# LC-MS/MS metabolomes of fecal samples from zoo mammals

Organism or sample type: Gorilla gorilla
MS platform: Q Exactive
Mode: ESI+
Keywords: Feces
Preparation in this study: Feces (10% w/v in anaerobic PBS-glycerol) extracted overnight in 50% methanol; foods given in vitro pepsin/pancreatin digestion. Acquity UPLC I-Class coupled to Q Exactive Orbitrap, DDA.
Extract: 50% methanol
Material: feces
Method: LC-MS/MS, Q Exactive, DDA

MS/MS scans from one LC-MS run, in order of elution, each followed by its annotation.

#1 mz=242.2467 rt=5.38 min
moz:88.0757 ab:100 assignment:C4H10NO+
moz:161.0292 ab:4
moz:178.9601 ab:11
moz:201.0719 ab:5
moz:242.2477 ab:47 assignment:C15H32NO+ (precursor)
-> Likely formula C15H31NO ([M+H]+, ion C15H32NO+). (p = 0.94)

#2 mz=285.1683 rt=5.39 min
moz:57.0703 ab:15 assignment:C4H9+
moz:95.0856 ab:6 assignment:C7H11+
moz:149.0127 ab:5
moz:163.9767 ab:5
moz:207.1377 ab:22 assignment:C13H19O2+ (C2H6O3 lost)
moz:211.1490 ab:5
moz:213.9315 ab:4
moz:217.0500 ab:5
moz:220.9978 ab:5
moz:221.0424 ab:12
moz:240.2319 ab:16
moz:244.2261 ab:4
moz:249.1483 ab:100 assignment:C15H21O3+ (2 H2O lost)
moz:267.1583 ab:14 assignment:C15H23O4+ (H2O lost)
-> Likely formula C15H24O5 ([M+H]+, ion C15H25O5+). (p = 0.94)

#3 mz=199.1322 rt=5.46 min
moz:106.9919 ab:29
moz:107.0854 ab:14 assignment:C8H11+ (C3H8O3 lost)
moz:111.0440 ab:100 assignment:C6H7O2+ (C5H12O lost)
moz:115.9641 ab:13
moz:125.0025 ab:52
moz:125.0598 ab:18 assignment:C7H9O2+ (C4H10O lost)
moz:128.9507 ab:29
moz:135.1167 ab:29 assignment:C10H15+ (CH2O2 + H2O lost)
moz:145.1012 ab:24 assignment:C11H13+ (3 H2O lost)
moz:146.9614 ab:13
moz:158.0028 ab:45
moz:163.1116 ab:37 assignment:C11H15O+ (2 H2O lost)
moz:176.0136 ab:13
moz:181.1222 ab:49 assignment:C11H17O2+ (H2O lost)
-> Likely formula C11H18O3 ([M+H]+, ion C11H19O3+). (p = 0.92)

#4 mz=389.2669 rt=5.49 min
moz:125.0960 ab:16
moz:135.0801 ab:10
moz:145.1011 ab:18 assignment:C11H13+
moz:147.1171 ab:11 assignment:C11H15+
moz:227.1428 ab:12 assignment:C16H19O+
moz:231.1743 ab:10 assignment:C16H23O+
moz:239.1434 ab:7
moz:243.1377 ab:10 assignment:C16H19O2+
moz:245.1537 ab:33 assignment:C16H21O2+
moz:271.1688 ab:15 assignment:C18H23O2+
moz:317.2252 ab:8 assignment:C24H29+ (H8O4 lost)
moz:335.2364 ab:36 assignment:C24H31O+ (3 H2O lost)
moz:353.2472 ab:100 assignment:C24H33O2+ (2 H2O lost)
moz:371.2577 ab:27 assignment:C24H35O3+ (H2O lost)
-> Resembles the [M+H]+ spectrum of 3-alpha-7-beta-12-keto (CC(CCC(=O)O)C1CCC2C3C(O)CC4CC(O)CCC4(C)C3CC(=O)C12C, m/z 407.2792); the precursor differs by -H2O. That gives C24H37O4+. Treat the relationship as a lead only.

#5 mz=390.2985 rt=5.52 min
moz:121.1013 ab:6 assignment:C9H13+
moz:145.1012 ab:24 assignment:C11H13+
moz:147.1170 ab:7 assignment:C11H15+
moz:149.1327 ab:13 assignment:C11H17+
moz:201.1639 ab:6 assignment:C15H21+
moz:213.1630 ab:5 assignment:C16H21+
moz:215.1795 ab:5 assignment:C16H23+
moz:227.1788 ab:3
moz:309.2576 ab:100 assignment:C23H33+ (CH7NO3 lost)
moz:319.2418 ab:6 assignment:C24H31+ (H9NO3 lost)
moz:337.2525 ab:20 assignment:C24H33O+ (2 H2O + NH3 lost)
moz:355.2627 ab:44 assignment:C24H35O2+ (H2O + NH3 lost)
moz:373.2729 ab:8 assignment:C24H37O3+ (NH3 lost)
-> The ion is C24H40NO3+. Likely class: Steroids and steroid derivatives. (p = 0.98).
Chance of each structure: CC(CCC(=O)O)C1CCC2C3=CCC4CCCCC4(C)C3CC(=O)C21C as [M+NH4]+ (in silico): 7%; CC(CCC(=O)O)C1CCC2C3CCC4CC(N)CCC4(C)C3CC(=O)C12C as [M+H]+ (in silico): 3%; something else: 90%

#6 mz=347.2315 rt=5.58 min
moz:130.0654 ab:2 assignment:C9H8N+
moz:136.0624 ab:3 assignment:C7H8N2O+•
moz:149.0711 ab:5 assignment:C8H9N2O+
moz:192.0650 ab:10 assignment:C10H10NO3+
moz:208.0842 ab:2 assignment:C10H12N2O3+•
moz:209.0912 ab:2 assignment:C10H13N2O3+
moz:218.0807 ab:12 assignment:C12H12NO3+
moz:221.0918 ab:14 assignment:C11H13N2O3+
moz:270.1845 ab:3 assignment:C18H24NO+ (C2H7NO2 lost)
moz:287.2120 ab:6 assignment:C18H27N2O+ (C2H4O2 lost)
moz:304.2265 ab:1 assignment:C19H30NO2+ (HNCO lost)
moz:329.2181 ab:2
moz:330.2057 ab:9 assignment:C20H28NO3+ (NH3 lost)
moz:347.2323 ab:100 assignment:C20H31N2O3+ (precursor)
-> Likely formula C20H30N2O3 ([M+H]+, ion C20H31N2O3+). (p = 0.88)

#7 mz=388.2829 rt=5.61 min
moz:95.0859 ab:5 assignment:C7H11+
moz:145.1013 ab:16 assignment:C11H13+
moz:147.1170 ab:39 assignment:C11H15+
moz:165.1281 ab:6 assignment:C11H17O+
moz:245.1545 ab:5
moz:254.2306 ab:4
moz:301.0324 ab:5
moz:307.2416 ab:18 assignment:C23H31+ (CH7NO3 lost)
moz:325.2519 ab:100 assignment:C23H33O+ (CH5NO2 lost)
moz:335.2358 ab:17 assignment:C24H31O+ (2 H2O + NH3 lost)
moz:353.2462 ab:22 assignment:C24H33O2+ (H2O + NH3 lost)
moz:369.2428 ab:6
moz:370.6948 ab:3
moz:371.2582 ab:32 assignment:C24H35O3+ (NH3 lost)
-> The ion is C24H38NO3+. Likely class: Steroids and steroid derivatives. (p = 1.00).
Chance of each structure: 3-Oxo-5beta-chola-7,9(11)-dien-24-oic Acid, CC(CCC(=O)O)C1CCC2C3=CCC4CC(=O)CCC4(C)C3=CCC21C as [M+NH4]+: 7%; CC(CCC(N)=O)C1CCC2C3CCC4CC(=O)CCC4(C)C3CC(=O)C12C as [M+H]+: 6%; CC(CCC(=O)O)C1CCC2C3C=CC4C=CCCC4(C)C3CC(=O)C12C as [M+NH4]+ (in silico): 5%; something else: 82%

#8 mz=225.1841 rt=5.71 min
moz:69.0700 ab:48 assignment:C5H9+
moz:71.0492 ab:37 assignment:C4H7O+
moz:81.0699 ab:100 assignment:C6H9+
moz:83.0855 ab:40 assignment:C6H11+
moz:93.0700 ab:69 assignment:C7H9+
moz:95.0855 ab:86 assignment:C7H11+
moz:105.0699 ab:42 assignment:C8H9+
moz:107.0856 ab:48 assignment:C8H11+
moz:109.1013 ab:49 assignment:C8H13+
moz:121.1011 ab:42 assignment:C9H13+
moz:123.1168 ab:50 assignment:C9H15+
moz:143.9193 ab:44
moz:149.1325 ab:52 assignment:C11H17+ (C3H8O2 lost)
moz:201.0718 ab:40
-> The ion is C14H25O2+. (p = 0.99)

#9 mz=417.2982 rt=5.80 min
moz:95.0854 ab:17 assignment:C7H11+
moz:107.0854 ab:22 assignment:C8H11+
moz:109.1011 ab:20 assignment:C8H13+
moz:121.1012 ab:24 assignment:C9H13+
moz:133.1014 ab:16 assignment:C10H13+
moz:147.1168 ab:21 assignment:C11H15+
moz:201.1636 ab:22 assignment:C15H21+
moz:213.1635 ab:17 assignment:C16H21+
moz:215.1782 ab:26
moz:243.1743 ab:15 assignment:C17H23O+
moz:335.2719 ab:21
moz:353.2841 ab:100 assignment:C25H37O+ (CH2O2 + H2O lost)
moz:363.2675 ab:26 assignment:C26H35O+ (3 H2O lost)
moz:381.2766 ab:42
-> The ion is C26H41O4+. Likely class: Steroids and steroid derivatives. (p = 1.00)

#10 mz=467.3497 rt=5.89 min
moz:81.0697 ab:53 assignment:C6H9+
moz:95.0855 ab:66 assignment:C7H11+
moz:105.0698 ab:59 assignment:C8H9+
moz:109.1010 ab:59 assignment:C8H13+
moz:121.1011 ab:50 assignment:C9H13+
moz:123.1169 ab:77 assignment:C9H15+
moz:147.1165 ab:83 assignment:C11H15+
moz:149.1325 ab:56 assignment:C11H17+
moz:159.1168 ab:94 assignment:C12H15+
moz:161.1327 ab:100 assignment:C12H17+
moz:203.1795 ab:72 assignment:C15H23+
moz:217.1944 ab:69 assignment:C16H25+
moz:243.2097 ab:72 assignment:C18H27+
moz:467.3528 ab:59 assignment:C31H47O3+ (precursor)
-> The ion is C31H47O3+. (p = 0.99)

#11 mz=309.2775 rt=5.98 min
moz:69.0700 ab:43 assignment:C5H9+
moz:81.0699 ab:100 assignment:C6H9+
moz:83.0856 ab:22 assignment:C6H11+
moz:85.0647 ab:46 assignment:C5H9O+
moz:95.0854 ab:89 assignment:C7H11+
moz:97.1011 ab:27 assignment:C7H13+
moz:99.0804 ab:57 assignment:C6H11O+
moz:107.0855 ab:34 assignment:C8H11+
moz:109.1012 ab:82 assignment:C8H13+
moz:113.0961 ab:21 assignment:C7H13O+
moz:121.1010 ab:33 assignment:C9H13+
moz:123.1168 ab:51 assignment:C9H15+
moz:149.1328 ab:44 assignment:C11H17+
moz:163.1481 ab:35 assignment:C12H19+
-> The ion is C20H37O2+. Likely class: Fatty Acyls. (p = 1.00)

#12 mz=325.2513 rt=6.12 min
moz:86.0964 ab:9
moz:95.0855 ab:9 assignment:C7H11+
moz:107.0855 ab:11 assignment:C8H11+
moz:109.1012 ab:10 assignment:C8H13+
moz:119.0854 ab:6 assignment:C9H11+
moz:121.1012 ab:6 assignment:C9H13+
moz:123.0803 ab:6 assignment:C8H11O+
moz:147.1167 ab:10 assignment:C11H15+
moz:159.1167 ab:7 assignment:C12H15+
moz:161.1324 ab:7 assignment:C12H17+
moz:213.1637 ab:7 assignment:C16H21+
moz:215.1793 ab:100 assignment:C16H23+
moz:307.2416 ab:10 assignment:C23H31+ (H2O lost)
moz:325.2523 ab:85 assignment:C23H33O+ (precursor)
-> The ion is C23H33O+. (p = 0.99)

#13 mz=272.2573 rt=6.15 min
moz:57.0702 ab:17 assignment:C4H9+
moz:62.0603 ab:7
moz:71.0855 ab:13 assignment:C5H11+
moz:76.0393 ab:26 assignment:C2H6NO2+
moz:85.1012 ab:9 assignment:C6H13+
moz:113.0709 ab:10
moz:188.0239 ab:2
moz:226.2528 ab:45 assignment:C15H32N+ (CH2O2 lost)
moz:231.0543 ab:5
moz:232.0145 ab:2
moz:254.2477 ab:5
moz:255.2313 ab:3
moz:272.2583 ab:100 assignment:C16H34NO2+ (precursor)
-> [M+H]+ of C16H33NO2; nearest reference CCCCCCCCCCCCCCNCC(=O)O, or a close isomer. Chain isomers are possible.

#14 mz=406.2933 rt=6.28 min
moz:145.1012 ab:5 assignment:C11H13+
moz:147.1169 ab:14 assignment:C11H15+
moz:165.1276 ab:4 assignment:C11H17O+
moz:307.2413 ab:8 assignment:C23H31+ (CH9NO4 lost)
moz:325.2522 ab:100 assignment:C23H33O+ (CH7NO3 lost)
moz:335.2367 ab:11 assignment:C24H31O+ (H9NO3 lost)
moz:353.2469 ab:29 assignment:C24H33O2+ (2 H2O + NH3 lost)
moz:371.2577 ab:76 assignment:C24H35O3+ (H2O + NH3 lost)
-> The ion is C24H40NO4+. Likely class: Steroids and steroid derivatives. (p = 1.00)

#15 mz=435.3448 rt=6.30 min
moz:81.0699 ab:18 assignment:C6H9+
moz:95.0854 ab:15 assignment:C7H11+
moz:109.1012 ab:28 assignment:C8H13+
moz:121.1011 ab:11 assignment:C9H13+
moz:157.1222 ab:10 assignment:C9H17O2+
moz:213.1634 ab:15 assignment:C16H21+
moz:215.1793 ab:50 assignment:C16H23+
moz:227.1791 ab:10 assignment:C17H23+
moz:241.1947 ab:18
moz:243.2103 ab:15 assignment:C18H27+
moz:255.2103 ab:15
moz:381.3147 ab:33 assignment:C27H41O+ (3 H2O lost)
moz:399.3253 ab:100 assignment:C27H43O2+ (2 H2O lost)
moz:417.3358 ab:14 assignment:C27H45O3+ (H2O lost)
-> The ion is C27H47O4+. Likely class: Steroids and steroid derivatives. (p = 1.00)

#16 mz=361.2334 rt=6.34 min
moz:106.0858 ab:1
moz:123.0416 ab:11 assignment:C5H8NaO2+
moz:179.1044 ab:6 assignment:C9H16NaO2+
moz:221.1151 ab:1
moz:261.1822 ab:11 assignment:C15H26NaO2+
moz:289.1769 ab:18 assignment:C16H26NaO3+ (C4H8O lost)
moz:342.2104 ab:1
moz:343.2244 ab:3 assignment:C20H32NaO3+ (H2O lost)
moz:361.2345 ab:100 assignment:C20H34NaO4+ (precursor)
-> Likely formula C20H34O4 ([M+Na]+, ion C20H34NaO4+). (p = 0.98)

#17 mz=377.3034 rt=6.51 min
moz:85.0648 ab:63 assignment:C5H9O+
moz:99.0804 ab:24 assignment:C6H11O+
moz:173.1327 ab:7 assignment:C13H17+
moz:187.1480 ab:8 assignment:C14H19+
moz:199.1481 ab:8 assignment:C15H19+
moz:201.1634 ab:8 assignment:C15H21+
moz:213.1637 ab:16
moz:215.1790 ab:40 assignment:C16H23+
moz:227.1793 ab:9
moz:241.1952 ab:17
moz:243.2101 ab:12 assignment:C18H27+
moz:323.2736 ab:19 assignment:C24H35+ (3 H2O lost)
moz:341.2834 ab:100 assignment:C24H37O+ (2 H2O lost)
moz:359.2943 ab:23 assignment:C24H39O2+ (H2O lost)
-> The ion is C24H41O3+. Likely class: Steroids and steroid derivatives. (p = 1.00)

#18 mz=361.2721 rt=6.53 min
moz:109.1011 ab:13 assignment:C8H13+
moz:121.1009 ab:18 assignment:C9H13+
moz:163.1477 ab:17 assignment:C12H19+
moz:187.1473 ab:19 assignment:C14H19+
moz:243.2106 ab:17 assignment:C18H27+
moz:247.1669 ab:29
moz:261.1457 ab:48
moz:281.2253 ab:19 assignment:C21H29+ (C2H8O3 lost)
moz:299.2362 ab:51 assignment:C21H31O+ (C2H6O2 lost)
moz:307.2411 ab:68 assignment:C23H31+ (3 H2O lost)
moz:325.2520 ab:100 assignment:C23H33O+ (2 H2O lost)
moz:329.2092 ab:13
moz:343.2632 ab:33 assignment:C23H35O2+ (H2O lost)
moz:361.2736 ab:19 assignment:C23H37O3+ (precursor)
-> The ion is C23H37O3+. (p = 0.99)

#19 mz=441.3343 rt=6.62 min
moz:95.0855 ab:100 assignment:C7H11+
moz:109.1013 ab:80 assignment:C8H13+
moz:121.1012 ab:86 assignment:C9H13+
moz:133.1012 ab:45 assignment:C10H13+
moz:135.1169 ab:63 assignment:C10H15+
moz:149.1323 ab:74 assignment:C11H17+
moz:173.1326 ab:55 assignment:C13H17+
moz:175.1487 ab:47 assignment:C13H19+
moz:177.1637 ab:66 assignment:C13H21+
moz:187.1485 ab:62 assignment:C14H19+
moz:189.1638 ab:59 assignment:C14H21+
moz:203.1796 ab:59 assignment:C15H23+
moz:233.1539 ab:49 assignment:C15H21O2+
moz:395.3312 ab:52
-> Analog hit: Obeticholic acid | CCC1C(O)C2C3CCC(C(C)CCC(=O)O)C3(C)CCC2C2(C)CCC(O)CC12 | [M+H-2H2O]+ | delta +56.0262 | +C3H4O. Ion formula C29H45O3+. The scaffold is a hypothesis.

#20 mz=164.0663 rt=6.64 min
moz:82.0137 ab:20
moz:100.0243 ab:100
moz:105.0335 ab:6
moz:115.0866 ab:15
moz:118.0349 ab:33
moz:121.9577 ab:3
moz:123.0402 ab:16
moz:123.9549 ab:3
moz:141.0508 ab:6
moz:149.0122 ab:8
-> Not annotated.

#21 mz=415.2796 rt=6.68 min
moz:81.0699 ab:43 assignment:C6H9+
moz:95.0854 ab:62 assignment:C7H11+
moz:107.0857 ab:33 assignment:C8H11+
moz:109.1011 ab:45 assignment:C8H13+
moz:119.0854 ab:47 assignment:C9H11+
moz:121.1012 ab:39 assignment:C9H13+
moz:135.1166 ab:55 assignment:C10H15+
moz:147.1169 ab:52 assignment:C11H15+
moz:149.1325 ab:43 assignment:C11H17+
moz:161.1328 ab:41 assignment:C12H17+
moz:215.1791 ab:43 assignment:C16H23+
moz:337.2511 ab:37
moz:355.2631 ab:100 assignment:C24H35O2+ (H5NaO2 lost)
moz:356.2652 ab:46
-> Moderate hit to Deoxycholic acid, CC(CCC(=O)O)C1CCC2C3CCC4CC(O)CCC4(C)C3CC(O)C12C; C24H40O4 as [M+Na]+. The formula is firmer than the structure. (Steroids and steroid derivatives)

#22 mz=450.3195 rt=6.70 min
moz:60.0447 ab:89
moz:81.0698 ab:4 assignment:C6H9+
moz:211.1481 ab:5 assignment:C16H19+
moz:213.1637 ab:8 assignment:C16H21+
moz:241.1599 ab:4
moz:241.1968 ab:4
moz:261.1874 ab:4
moz:276.8091 ab:3
moz:285.2231 ab:4
moz:313.2185 ab:3
moz:319.2425 ab:16 assignment:C24H31+
moz:337.2516 ab:70 assignment:C24H33O+
moz:355.2630 ab:100 assignment:C24H35O2+ (C2H9NO3 lost)
moz:373.2722 ab:14 assignment:C24H37O3+ (C2H7NO2 lost)
-> Tentative composition C26H44NO5+. Likely class: Steroids and steroid derivatives. (p = 0.78)

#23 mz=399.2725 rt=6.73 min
moz:69.0699 ab:7 assignment:C5H9+
moz:71.0856 ab:21 assignment:C5H11+
moz:81.0699 ab:24 assignment:C6H9+
moz:85.0648 ab:20 assignment:C5H9O+
moz:95.0854 ab:15 assignment:C7H11+
moz:99.0804 ab:55 assignment:C6H11O+
moz:105.0699 ab:7 assignment:C8H9+
moz:119.0855 ab:6 assignment:C9H11+
moz:123.1169 ab:6 assignment:C9H15+
moz:147.1167 ab:32 assignment:C11H15+
moz:165.1274 ab:19 assignment:C11H17O+
moz:171.1378 ab:100 assignment:C10H19O2+
moz:183.1379 ab:8 assignment:C11H19O2+
moz:353.2684 ab:32 assignment:C21H37O4+ (CH2O2 lost)
-> The ion is C22H39O6+. (p = 0.98)

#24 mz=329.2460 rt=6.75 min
moz:83.0856 ab:21 assignment:C6H11+
moz:109.1012 ab:39 assignment:C8H13+
moz:121.1012 ab:18 assignment:C9H13+
moz:135.1168 ab:25 assignment:C10H15+
moz:147.1166 ab:40 assignment:C11H15+
moz:161.1323 ab:25 assignment:C12H17+
moz:193.1223 ab:30 assignment:C12H17O2+
moz:201.1274 ab:25 assignment:C14H17O+
moz:215.1425 ab:22 assignment:C15H19O+
moz:219.1380 ab:24 assignment:C14H19O2+
moz:233.1533 ab:23 assignment:C15H21O2+ (C7H12 lost)
moz:247.1693 ab:40 assignment:C16H23O2+ (C6H10 lost)
moz:311.2365 ab:27 assignment:C22H31O+ (H2O lost)
moz:329.2471 ab:100 assignment:C22H33O2+ (precursor)
-> The ion is C22H33O2+. (p = 1.00)

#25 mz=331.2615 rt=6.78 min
moz:69.0700 ab:15 assignment:C5H9+
moz:107.0854 ab:14 assignment:C8H11+
moz:119.0855 ab:14 assignment:C9H11+
moz:121.1013 ab:10 assignment:C9H13+
moz:133.1012 ab:21 assignment:C10H13+
moz:135.1167 ab:18 assignment:C10H15+
moz:161.1327 ab:9 assignment:C12H17+
moz:175.1480 ab:18 assignment:C13H19+
moz:179.1430 ab:12 assignment:C12H19O+
moz:191.1430 ab:28 assignment:C13H19O+
moz:203.1794 ab:13 assignment:C15H23+
moz:275.2726 ab:9 assignment:C20H35+ (C2O2 lost)
moz:303.2677 ab:61 assignment:C21H35O+ (CO lost)
moz:331.2627 ab:100 assignment:C22H35O2+ (precursor)
-> The ion is C22H35O2+. (p = 1.00)

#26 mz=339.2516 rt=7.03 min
moz:81.0699 ab:13 assignment:C6H9+
moz:95.0855 ab:20 assignment:C7H11+
moz:97.1012 ab:16 assignment:C7H13+
moz:109.1012 ab:19 assignment:C8H13+
moz:147.1166 ab:11 assignment:C11H15+
moz:161.1331 ab:13 assignment:C12H17+
moz:173.1324 ab:13 assignment:C13H17+
moz:175.1477 ab:12 assignment:C13H19+
moz:177.1277 ab:12 assignment:C12H17O+
moz:191.1426 ab:16 assignment:C13H19O+
moz:209.1532 ab:12 assignment:C13H21O2+
moz:285.2210 ab:36 assignment:C20H29O+ (3 H2O lost)
moz:303.2315 ab:100 assignment:C20H31O2+ (2 H2O lost)
moz:321.2423 ab:15 assignment:C20H33O3+ (H2O lost)
-> The ion is C20H35O4+. (p = 1.00)

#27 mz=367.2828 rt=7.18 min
moz:71.0855 ab:15
moz:95.0855 ab:7 assignment:C7H11+
moz:99.0804 ab:13 assignment:C6H11O+
moz:123.0804 ab:8
moz:133.1011 ab:8 assignment:C10H13+
moz:179.1430 ab:38 assignment:C12H19O+
moz:251.2003 ab:13 assignment:C16H27O2+
moz:293.2107 ab:26 assignment:C18H29O3+ (C4H10O lost)
moz:293.2827 ab:9
moz:303.2676 ab:23 assignment:C21H35O+ (CH2O2 + H2O lost)
moz:321.2783 ab:12 assignment:C21H37O2+ (CH2O2 lost)
moz:327.0772 ab:7
moz:331.2627 ab:43 assignment:C22H35O2+ (2 H2O lost)
moz:349.2733 ab:100 assignment:C22H37O3+ (H2O lost)
-> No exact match. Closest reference: FA 18:2;O ([M+H]+ 297.2424), shifted by +70.0419 (+C4H6O). So [M+H]+ of C22H38O4. Treat the relationship as a lead only.

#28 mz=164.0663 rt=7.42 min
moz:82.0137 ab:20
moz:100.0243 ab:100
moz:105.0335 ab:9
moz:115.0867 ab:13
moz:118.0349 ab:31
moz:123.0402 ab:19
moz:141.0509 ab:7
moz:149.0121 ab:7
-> No confident match or formula.

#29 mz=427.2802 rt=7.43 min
moz:78.9159 ab:1
moz:90.9767 ab:1
moz:107.0842 ab:1
moz:137.0684 ab:2
moz:189.1271 ab:2 assignment:C13H17O+
moz:199.0391 ab:1
moz:203.1433 ab:11 assignment:C14H19O+
moz:217.0494 ab:6
moz:217.1587 ab:12 assignment:C15H21O+
moz:227.0129 ab:1
moz:288.9791 ab:2
moz:409.3067 ab:1
moz:416.4360 ab:1
moz:427.2801 ab:100 assignment:C25H40NaO4+ (precursor)
-> methyl (3alpha)-3-hydroxy-12-oxocholan-24-oate, COC(=O)CCC(C)C1CCC2C3CCC4CC(O)CCC4(C)C3CC(=O)C12C or a close isomer (C25H40O4, [M+Na]+). Likely class: Steroids and steroid derivatives. Another ion of the same compound would help confirm this. (p = 0.91)

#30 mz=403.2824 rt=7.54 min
moz:145.1015 ab:26 assignment:C11H13+
moz:147.1168 ab:48 assignment:C11H15+
moz:161.1325 ab:13 assignment:C12H17+
moz:171.1384 ab:13 assignment:C10H19O2+
moz:199.1476 ab:14 assignment:C15H19+
moz:213.1632 ab:15 assignment:C16H21+
moz:215.1806 ab:23
moz:283.2629 ab:32 assignment:C18H35O2+
moz:307.2413 ab:18 assignment:C23H31+ (C2H8O4 lost)
moz:325.2521 ab:100 assignment:C23H33O+ (C2H6O3 lost)
moz:335.2365 ab:16 assignment:C24H31O+ (CH8O3 lost)
moz:353.2488 ab:27
moz:367.2994 ab:45
moz:371.2581 ab:13 assignment:C24H35O3+ (CH4O lost)
-> Likely formula C25H38O4 ([M+H]+, ion C25H39O4+). Likely class: Steroids and steroid derivatives. (p = 0.92).
Chance of each structure for C25H38O4 [M+H]+: COC(=O)CCC(C)C1CCC2C3CCC4CC(=O)CCC4(C)C3CC(=O)C12C: 40%; COC(=O)CCC(C)C1CCC2C3C(=O)CC4CCCCC4(C)C3CC(=O)C12C: 4%; 5beta-Cholanic acid 3,7-dione methyl ester, COC(=O)CCC(C)C1CCC2C3C(=O)CC4CC(=O)CCC4(C)C3CCC12C: 3%; something else: 53%

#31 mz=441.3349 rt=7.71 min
moz:95.0856 ab:54 assignment:C7H11+
moz:107.0855 ab:34 assignment:C8H11+
moz:109.1010 ab:64 assignment:C8H13+
moz:121.1011 ab:100 assignment:C9H13+
moz:123.1167 ab:39 assignment:C9H15+
moz:147.1170 ab:35 assignment:C11H15+
moz:149.1323 ab:89 assignment:C11H17+
moz:175.1480 ab:34 assignment:C13H19+
moz:177.1637 ab:99 assignment:C13H21+
moz:187.1486 ab:54 assignment:C14H19+
moz:189.1635 ab:54 assignment:C14H21+
moz:201.1636 ab:54 assignment:C15H21+
moz:203.1792 ab:67 assignment:C15H23+
moz:233.1529 ab:39 assignment:C15H21O2+
-> The ion is C29H45O3+. (p = 1.00)

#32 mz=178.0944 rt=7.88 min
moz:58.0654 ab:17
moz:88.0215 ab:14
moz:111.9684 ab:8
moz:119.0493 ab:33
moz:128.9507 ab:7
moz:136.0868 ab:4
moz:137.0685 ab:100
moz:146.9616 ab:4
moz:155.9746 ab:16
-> No annotation.

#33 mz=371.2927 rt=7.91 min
moz:81.0700 ab:27 assignment:C6H9+
moz:95.0857 ab:34 assignment:C7H11+
moz:109.1012 ab:35 assignment:C8H13+
moz:115.0750 ab:32 assignment:C6H11O2+
moz:121.1010 ab:32 assignment:C9H13+
moz:135.1166 ab:43 assignment:C10H15+
moz:147.1169 ab:32 assignment:C11H15+
moz:149.1330 ab:39 assignment:C11H17+
moz:161.1327 ab:33 assignment:C12H17+
moz:211.1480 ab:29 assignment:C16H19+
moz:215.1792 ab:41 assignment:C16H23+
moz:261.1846 ab:39 assignment:C17H25O2+
moz:321.2583 ab:27 assignment:C24H33+ (CH6O2 lost)
moz:371.2958 ab:100 assignment:C25H39O2+ (precursor)
-> The ion is C25H39O2+. Likely class: Steroids and steroid derivatives. (p = 1.00)

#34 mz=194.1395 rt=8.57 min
moz:70.0654 ab:21 assignment:C4H8N+
moz:81.0448 ab:23 assignment:C4H5N2+
moz:110.0714 ab:39 assignment:C5H8N3+ (C4H8N2 lost)
moz:111.0918 ab:29 assignment:C6H11N2+ (C3H5N3 lost)
moz:111.9684 ab:30
moz:112.0871 ab:27 assignment:C5H10N3+ (C4H6N2 lost)
moz:135.0441 ab:24
moz:136.0868 ab:60 assignment:C7H10N3+ (C2H6N2 lost)
moz:151.0977 ab:53 assignment:C7H11N4+ (C2H5N lost)
moz:152.0817 ab:23
moz:153.1133 ab:47 assignment:C7H13N4+ (C2H3N lost)
moz:155.0813 ab:30
moz:177.1136 ab:24
moz:194.1402 ab:100 assignment:C9H16N5+ (precursor)
-> The ion is C9H16N5+. (p = 1.00)

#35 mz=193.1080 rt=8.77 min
moz:81.0448 ab:16 assignment:C4H5N2+
moz:97.0761 ab:8 assignment:C5H9N2+ (C4H4N2O lost)
moz:110.0715 ab:32 assignment:C5H8N3+ (C4H5NO lost)
moz:122.0714 ab:23 assignment:C6H8N3+ (C3H5NO lost)
moz:134.0714 ab:10 assignment:C7H8N3+ (C2H5NO lost)
moz:149.0822 ab:9 assignment:C7H9N4+ (C2H4O lost)
moz:150.1027 ab:21 assignment:C8H12N3+ (HNCO lost)
moz:151.0976 ab:77 assignment:C7H11N4+ (C2H2O lost)
moz:152.0820 ab:42 assignment:C7H10N3O+ (C2H3N lost)
moz:155.0813 ab:54
moz:160.0739 ab:8 assignment:C8H8N4+•
moz:163.0978 ab:11 assignment:C8H11N4+ (CH2O lost)
moz:175.0978 ab:25 assignment:C9H11N4+ (H2O lost)
moz:193.1083 ab:100 assignment:C9H13N4O+ (precursor)
-> The ion is C9H13N4O+. (p = 0.92)
